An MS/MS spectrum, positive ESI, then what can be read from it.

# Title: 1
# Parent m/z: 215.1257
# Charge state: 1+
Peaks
81.070 <0.01> (C6H9+ (loss of C3H11NaO4))
95.049 <0.01> (C6H7O+ (loss of C3H13NaO3))
95.085 <0.01> (C7H11+ (loss of C2H9NaO4))
99.080 <0.02> (C6H11O+ (loss of C3H9NaO3))
109.065 <0.03> (C7H9O+ (loss of C2H11NaO3))
111.044 <0.01>
123.080 <0.05> (C8H11O+ (loss of CH9NaO3))
137.060 <0.01>
141.091 <0.13> (C8H13O2+ (loss of CH7NaO2))
151.076 <0.02>
155.070 <0.02>
169.086 <0.13>
197.082 <0.01>
215.126 <1.00> (C9H20NaO4+ precursor)
END
C9H20NaO4+; most likely C9H20O4 as [M+Na]+. No structure assigned. Likely class: Organooxygen compounds. Another ion of the same compound would help confirm this. Estimated probability 0.91. RT 195 s.

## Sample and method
Source given for the study: environmental samples
Instrument: Q Exactive
Preparation in this study: DOM extracted from seawater by solid-phase extraction (PPL cartridges); analysed by LC-MS on a Q Exactive.
Extract: solid-phase extraction (PPL)
Material: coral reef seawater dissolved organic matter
Setting: coral reef
Method: Q Exactive LC-MS
Project: DOM - Curacao Coral Reef
